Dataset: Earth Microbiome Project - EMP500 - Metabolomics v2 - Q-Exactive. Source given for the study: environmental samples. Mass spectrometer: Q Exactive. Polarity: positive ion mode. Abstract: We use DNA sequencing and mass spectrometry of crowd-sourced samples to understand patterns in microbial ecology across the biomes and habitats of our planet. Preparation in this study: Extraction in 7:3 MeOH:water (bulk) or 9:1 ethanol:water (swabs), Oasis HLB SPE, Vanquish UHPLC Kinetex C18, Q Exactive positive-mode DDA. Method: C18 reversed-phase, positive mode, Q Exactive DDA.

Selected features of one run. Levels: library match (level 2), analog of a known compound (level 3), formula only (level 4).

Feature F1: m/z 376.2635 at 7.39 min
86.0601 999 C4H8NO+
117.0696 58 C9H9+
119.0855 337 C9H11+
131.0854 44 C10H11+
145.1011 791 C11H13+
159.1168 253 C12H15+
185.1323 62 C14H17+ (loss of C12H17NO)
230.1540 65 C15H20NO+ (loss of C11H14)
376.2634 156 C26H34NO+ precursor
Tentative composition C26H34NO+.

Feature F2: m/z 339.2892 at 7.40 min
55.0547 222 C4H7+
57.0340 222 C3H5O+
57.0703 219 C4H9+
67.0545 227 C5H7+
69.0702 530 C5H9+
81.0700 410 C6H9+
83.0856 434 C6H11+
93.0700 158 C7H9+
95.0855 447 C7H11+
97.1012 364 C7H13+
109.1011 221 C8H13+
121.1011 221 C9H13+
135.1166 222 C10H15+
339.2887 999 C21H39O3+ precursor
Ion formula C21H39O3+; adduct and structure open.

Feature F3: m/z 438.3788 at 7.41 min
57.0704 281 C4H9+
71.0858 338 C5H11+
85.1012 123 C6H13+
87.0442 50 C4H7O2+
89.0597 999
103.0746 42 C5H11O2+
133.0859 802
151.0970 62 C6H15O4+
177.1119 114
239.1485 569 C10H23O6+ (loss of C13H29N)
292.9264 39
384.8047 40
406.3926 44
421.3528 101 C23H49O6+ (loss of NH3)
Ion C23H52NO6+, likely [M+NH4]+ of C23H48O6; structure open.
Candidates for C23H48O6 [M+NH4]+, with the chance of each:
30% 2-[2-[2-[2-(2-tridecoxyethoxy)ethoxy]ethoxy]ethoxy]ethanol, CCCCCCCCCCCCCOCCOCCOCCOCCOCCO
70% something else

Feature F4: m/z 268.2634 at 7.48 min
55.0547 225 C4H7+
57.0704 344 C4H9+
69.0702 553 C5H9+ (loss of C12H25NO)
71.0858 249 C5H11+ (loss of C12H23NO)
81.0700 289 C6H9+ (loss of C11H25NO)
83.0856 599 C6H11+ (loss of C11H23NO)
95.0855 344 C7H11+ (loss of C10H23NO)
97.1012 607 C7H13+ (loss of C10H21NO)
111.1168 260 C8H15+ (loss of C9H19NO)
121.1012 250 C9H13+ (loss of C8H21NO)
135.1168 296 C10H15+ (loss of C7H19NO)
233.2264 439 C17H29+ (loss of H2O + NH3)
251.2370 273 C17H31O+ (loss of NH3)
268.2634 999 C17H34NO+ precursor
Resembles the [M+H]+ spectrum of FA 18:1 amide (m/z 282.2791); the precursor differs by -CH2. Formula C17H33NO, [M+H]+. Suggests one CH2 fewer (demethylated form or lower homolog).

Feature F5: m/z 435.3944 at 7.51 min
56.0499 34
57.0703 109 C4H9+
71.0858 102 C5H11+
85.1012 73 C6H13+
89.0597 216
109.1011 83 C8H13+
133.0858 118
154.1226 999 C9H16NO+
171.1491 652 C9H19N2O+
239.1492 40
Ion formula C27H51N2O2+; adduct and structure open.

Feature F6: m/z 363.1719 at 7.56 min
57.0704 156 C4H9+
89.0597 47
90.9767 290
153.0700 36
158.9643 136
251.0467 999 C12H12O4P+ (loss of C8H16)
303.2283 97
307.1092 224 C16H20O4P+ (loss of C4H8)
363.1723 69 C20H28O4P+ precursor
Ion formula C20H28O4P+; adduct and structure open. May be an in-source fragment.

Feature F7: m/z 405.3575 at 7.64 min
57.0704 869 C4H9+
64.9778 69
69.0703 32
71.0858 999 C5H11+
83.0857 53 C6H11+
85.1013 705 C6H13+
89.0597 766
99.1169 42 C7H15+
107.0702 52 C4H11O3+
133.0860 366
151.0961 50 C6H15O4+
177.1122 72
195.1226 396 C8H19O5+
405.3606 83 C23H49O5+ precursor
Ion C23H49O5+, likely [M+H]+ of C23H48O5; structure open. Likely class: Organooxygen compounds.
Candidates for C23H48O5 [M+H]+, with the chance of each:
30% 2-[2-[2-(2-pentadecoxyethoxy)ethoxy]ethoxy]ethanol, CCCCCCCCCCCCCCCOCCOCCOCCOCCO
4% CC(C)CCCC(C)CCCC(C)CCOCCOCCOCCOCCO
66% something else

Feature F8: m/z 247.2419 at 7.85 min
67.0546 220 C5H7+ (loss of C13H24)
69.0702 130 C5H9+ (loss of C13H22)
79.0544 152 C6H7+ (loss of C12H24)
81.0700 380 C6H9+ (loss of C12H22)
93.0699 359 C7H9+ (loss of C11H22)
95.0855 396 C7H11+ (loss of C11H20)
107.0855 324 C8H11+ (loss of C10H20)
109.1012 224 C8H13+ (loss of C10H18)
121.1012 556 C9H13+ (loss of C9H18)
135.1167 619 C10H15+ (loss of C8H16)
149.1325 455 C11H17+ (loss of C7H14)
163.1482 255 C12H19+ (loss of C6H12)
177.1636 156 C13H21+ (loss of C5H10)
247.2420 999 C18H31+ precursor
Ion formula C18H31+; adduct and structure open.

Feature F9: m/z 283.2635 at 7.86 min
55.0547 376 C4H7+
57.0704 698 C4H9+
69.0702 999 C5H9+
70.0735 379
71.0858 431 C5H11+
81.0701 503 C6H9+
83.0857 950 C6H11+
84.0890 421
95.0855 516 C7H11+ (loss of C11H24O2)
97.1012 872 C7H13+ (loss of C11H22O2)
98.1045 497
111.1168 375 C8H15+ (loss of C10H20O2)
248.2456 874
266.2560 678
Ion formula C18H35O2+; adduct and structure open.

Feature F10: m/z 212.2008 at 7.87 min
55.0548 261 C4H7+ (loss of C9H19NO)
69.0702 605 C5H9+ (loss of C8H17NO)
81.0700 283 C6H9+ (loss of C7H17NO)
83.0857 551 C6H11+ (loss of C7H15NO)
95.0856 385 C7H11+ (loss of C6H15NO)
97.0648 260 C6H9O+ (loss of C7H17N)
97.1012 750 C7H13+ (loss of C6H13NO)
100.0756 290 C5H10NO+ (loss of C8H16)
111.1169 253 C8H15+ (loss of C5H11NO)
114.0913 287 C6H12NO+ (loss of C7H14)
121.1011 360
177.1638 907 C13H21+ (loss of H2O + NH3)
195.1741 492 C13H23O+ (loss of NH3)
212.2008 999 C13H26NO+ precursor
Ion formula C13H26NO+; adduct and structure open.

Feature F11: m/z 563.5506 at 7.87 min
57.0704 134 C4H9+
69.0702 250 C5H9+
81.0701 149 C6H9+
83.0857 262 C6H11+
95.0855 159 C7H11+
97.1012 267 C7H13+
109.1011 128 C8H13+
111.1167 145 C8H15+
121.1013 135 C9H13+
135.1168 195 C10H15+
149.1326 121 C11H17+
247.2422 276 C18H31+
265.2523 244 C18H33O+
282.2791 999 C18H36NO+
Ion formula C36H71N2O2+; adduct and structure open. Likely class: Fatty Acyls.

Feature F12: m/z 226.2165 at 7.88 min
57.0704 301 C4H9+ (loss of C10H19NO)
69.0702 741 C5H9+ (loss of C9H19NO)
81.0701 270 C6H9+ (loss of C8H19NO)
83.0857 486 C6H11+ (loss of C8H17NO)
95.0855 299 C7H11+ (loss of C7H17NO)
97.1012 473 C7H13+ (loss of C7H15NO)
109.1012 303 C8H13+ (loss of C6H15NO)
111.1168 320 C8H15+ (loss of C6H13NO)
114.0914 296 C6H12NO+ (loss of C8H16)
121.1011 285 C9H13+ (loss of C5H15NO)
135.1168 332
191.1791 621 C14H23+ (loss of H2O + NH3)
209.1900 421 C14H25O+ (loss of NH3)
226.2165 999 C14H28NO+ precursor
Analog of FA 18:1 amide; mass difference -56.0626, -C4H8. Formula C14H27NO, [M+H]+. Most simply C4H8 fewer (shorter chain), position undetermined.

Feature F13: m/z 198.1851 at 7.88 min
55.0548 311 C4H7+ (loss of C8H17NO)
57.0703 266 C4H9+ (loss of C8H15NO)
69.0702 427 C5H9+ (loss of C7H15NO)
81.0699 336 C6H9+ (loss of C6H15NO)
83.0856 832 C6H11+ (loss of C6H13NO)
97.0648 234 C6H9O+ (loss of C6H15N)
97.1012 571 C7H13+ (loss of C5H11NO)
100.0756 260 C5H10NO+ (loss of C7H14)
107.0853 359 C8H11+ (loss of C4H13NO)
111.0804 275 C7H11O+ (loss of C5H13N)
121.1011 253 C9H13+ (loss of C3H11NO)
163.1481 947 C12H19+ (loss of H2O + NH3)
181.1588 506 C12H21O+ (loss of NH3)
198.1850 999 C12H24NO+ precursor
Ion formula C12H24NO+; adduct and structure open.

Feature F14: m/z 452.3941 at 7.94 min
57.0704 259 C4H9+
71.0858 312 C5H11+
73.0649 42 C4H9O+
83.0855 38
85.1013 177 C6H13+
89.0597 999
97.1013 37
107.0703 32
133.0858 487
151.0958 30
177.1121 95
239.1482 129 C10H23O6+
435.3679 134 C24H51O6+ (loss of NH3)
Ion C24H54NO6+, likely [M+NH4]+ of C24H50O6; structure open.
Candidates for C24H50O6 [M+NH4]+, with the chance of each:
54% CCCCCCCCCCCCCCOCCOCCOCCOCCOCCO
46% something else

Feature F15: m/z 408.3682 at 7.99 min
57.0704 236 C4H9+
71.0858 271 C5H11+
73.0651 37
85.1012 176 C6H13+
89.0598 999
107.0703 80 C4H11O3+
133.0859 340
151.0967 57 C6H15O4+
177.1119 76
195.1227 284 C8H19O5+
391.3419 204 C22H47O5+ (loss of NH3)
Ion C22H50NO5+, likely [M+NH4]+ of C22H46O5; structure open.
Candidates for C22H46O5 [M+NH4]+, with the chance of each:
54% 2-[2-[2-(2-tetradecoxyethoxy)ethoxy]ethoxy]ethanol, CCCCCCCCCCCCCCOCCOCCOCCOCCO
46% something else

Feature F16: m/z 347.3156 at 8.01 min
57.0704 280 C4H9+
71.0858 258 C5H11+
85.1013 155 C6H13+
89.0597 999
107.0702 46 C4H11O3+
133.0858 157
151.0965 236 C6H15O4+ (loss of C14H28)
Ion formula C20H43O4+; adduct and structure open.

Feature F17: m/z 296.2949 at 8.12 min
55.0546 193 C4H7+
57.0704 369 C4H9+
69.0701 445 C5H9+
71.0857 213 C5H11+
81.0700 289 C6H9+
83.0856 520 C6H11+
95.0854 347 C7H11+
97.1012 358 C7H13+ (loss of C12H25NO)
109.1012 204 C8H13+ (loss of C11H25NO)
111.1170 185 C8H15+ (loss of C11H23NO)
114.0914 169 C6H12NO+ (loss of C13H26)
135.1166 253 C10H15+ (loss of C9H23NO)
279.2682 175 C19H35O+ (loss of NH3)
296.2947 999 C19H38NO+ precursor
Ion formula C19H38NO+; adduct and structure open.

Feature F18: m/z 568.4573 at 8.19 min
55.9855 36
57.0704 47 C4H9+
59.0497 33
62.0603 73 C2H8NO+
65.9782 32
67.9398 34
81.0701 169 C6H9+
84.0810 109 C5H10N+
102.0912 312 C5H12NO+
123.1168 313 C9H15+
311.2947 512 C20H39O2+
368.3517 999 C23H46NO2+
537.0182 46
568.4526 217 C33H62NO6+ precursor
Ion formula C33H62NO6+; adduct and structure open.

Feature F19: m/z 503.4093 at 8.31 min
55.0546 92 C4H7+
57.0704 122 C4H9+
67.0546 205 C5H7+
69.0702 127 C5H9+
81.0700 270 C6H9+
85.1013 221 C6H13+
93.0698 159 C7H9+
95.0857 228 C7H11+
107.0852 90 C8H11+
109.1012 107 C8H13+
113.0962 184 C7H13O+
121.1009 117 C9H13+
467.3873 246 C32H51O2+ (loss of 2 H2O)
485.3993 999 C32H53O3+ (loss of H2O)
Ion formula C32H55O4+; adduct and structure open.

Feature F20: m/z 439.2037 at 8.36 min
57.0704 389 C4H9+
87.0443 60
183.0916 74
327.0781 999 C18H16O4P+ (loss of C8H16)
372.1964 67
383.1406 515 C22H24O4P+ (loss of C4H8)
439.2049 484 C26H32O4P+ precursor
Ion C26H32O4P+, likely [M+H]+ of C26H31O4P; structure open.
Candidates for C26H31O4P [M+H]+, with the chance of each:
16% bis(4-tert-butylphenyl) phenyl phosphate, CC(C)(C)c1ccc(OP(=O)(Oc2ccccc2)Oc2ccc(C(C)(C)C)cc2)cc1
15% bis(2-tert-butylphenyl) phenyl phosphate, CC(C)(C)c1ccccc1OP(=O)(Oc1ccccc1)Oc1ccccc1C(C)(C)C
5% (2,4-ditert-butylphenyl) diphenyl phosphate, CC(C)(C)c1ccc(OP(=O)(Oc2ccccc2)Oc2ccccc2)c(C(C)(C)C)c1
3% bis(3-tert-butylphenyl) phenyl phosphate, CC(C)(C)c1cccc(OP(=O)(Oc2ccccc2)Oc2cccc(C(C)(C)C)c2)c1
61% something else

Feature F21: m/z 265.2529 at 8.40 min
55.0548 281 C4H7+
57.0704 237 C4H9+
67.0545 242 C5H7+ (loss of C13H26O)
69.0702 619 C5H9+ (loss of C13H24O)
81.0701 629 C6H9+ (loss of C12H24O)
83.0856 559 C6H11+ (loss of C12H22O)
95.0855 664 C7H11+ (loss of C11H22O)
97.1012 497 C7H13+ (loss of C11H20O)
109.1012 436 C8H13+ (loss of C10H20O)
121.1012 377 C9H13+ (loss of C9H20O)
135.1169 383 C10H15+ (loss of C8H18O)
149.1325 253 C11H17+ (loss of C7H16O)
247.2416 514 C18H31+ (loss of H2O)
265.2524 999 C18H33O+ precursor
FA 18:1, C18H34O2, [M+H-H2O]+ (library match).

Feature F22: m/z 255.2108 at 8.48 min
81.0701 49 C6H9+ (loss of C13H18)
95.0855 62 C7H11+ (loss of C12H16)
107.0854 56 C8H11+ (loss of C11H16)
109.1015 54 C8H13+ (loss of C11H14)
119.0859 29 C9H11+ (loss of C10H16)
131.0855 67 C10H11+ (loss of C9H16)
145.1010 60 C11H13+ (loss of C8H14)
147.1171 176 C11H15+ (loss of C8H12)
159.1172 181 C12H15+ (loss of C7H12)
161.1325 47 C12H17+ (loss of C7H10)
173.1327 181 C13H17+ (loss of C6H10)
173.1450 31
199.1484 50 C15H19+ (loss of C4H8)
255.2107 999 C19H27+ precursor
Ion formula C19H27+; adduct and structure open. Likely class: Steroids and steroid derivatives.

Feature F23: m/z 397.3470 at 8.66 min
57.0703 236 C4H9+
69.0702 999 C5H9+
81.0701 290 C6H9+
83.0856 222 C6H11+
95.0854 255 C7H11+
107.0855 194 C8H11+
109.1012 278 C8H13+
145.1012 238 C11H13+
147.1170 277 C11H15+
159.1169 275 C12H15+
253.1947 272 C19H25+ (loss of C9H20O)
295.2418 206 C22H31+ (loss of C6H14O)
379.3372 706 C28H43+ (loss of H2O)
397.3429 880 C28H45O+ precursor
Tentative: ergocalciferol (C28H44O, [M+H]+), C1CC(O)CC(=CC=C2CCCC3(C)C2CCC3C(C)C=CC(C)C(C)C)C1=C, or a close isomer. Ambiguous: Ergosterol (CC(C)C(C)C=CC(C)C1CCC2C3=CC=C4CC(O)CCC4(C)C3CCC21C) fits too.

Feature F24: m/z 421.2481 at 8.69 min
196.9973 999 C6H7NaO4P+
309.1226 420 C14H23NaO4P+ (loss of C8H16)
421.2478 165 C22H39NaO4P+ precursor
Ion C22H39NaO4P+, likely [M+Na]+ of C22H39O4P; structure open.
Candidates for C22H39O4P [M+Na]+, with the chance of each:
17% bis(2-ethylhexyl) phenyl phosphate, CCCCC(CC)COP(=O)(OCC(CC)CCCC)Oc1ccccc1
13% bis(6-methylheptyl) phenyl phosphate, CC(C)CCCCCOP(=O)(OCCCCCC(C)C)Oc1ccccc1
4% dioctyl phenyl phosphate, CCCCCCCCOP(=O)(OCCCCCCCC)Oc1ccccc1
66% something else

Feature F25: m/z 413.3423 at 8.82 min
57.0704 190 C4H9+
69.0703 999 C5H9+
81.0701 155 C6H9+
83.0858 259 C6H11+
125.1325 80 C9H17+
135.1166 49 C10H15+
156.8954 53
185.1330 62 C14H17+
271.2074 61
413.3421 935 C28H45O2+ precursor
Ion C28H45O2+, likely [M+H]+ of C28H44O2; structure open.

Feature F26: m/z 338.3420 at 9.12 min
57.0703 511 C4H9+
69.0702 814 C5H9+
71.0858 418 C5H11+
81.0701 420 C6H9+
83.0857 848 C6H11+
95.0855 495 C7H11+
97.0649 258 C6H9O+
97.1012 676 C7H13+
109.1013 300 C8H13+
111.1169 335 C8H15+
135.1168 344 C10H15+
303.3036 367
321.3157 400 C22H41O+ (loss of NH3)
338.3419 999 C22H44NO+ precursor
FA 22:1 amide, C22H43NO, [M+H]+ (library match).

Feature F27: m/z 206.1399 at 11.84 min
58.0655 42 C3H8N+ (loss of C7H8N4)
59.0608 44 C2H7N2+ (loss of C8H9N3)
83.0605 497 C4H7N2+ (loss of C6H9N3)
107.0603 314 C6H7N2+ (loss of C4H9N3)
124.0869 901 C6H10N3+ (loss of C4H6N2)
148.0868 634 C8H10N3+ (loss of C2H6N2)
165.1135 999 C8H13N4+ (loss of C2H3N)
189.1132 99 C10H13N4+ (loss of NH3)
206.1398 175 C10H16N5+ precursor
Ion formula C10H16N5+; adduct and structure open.
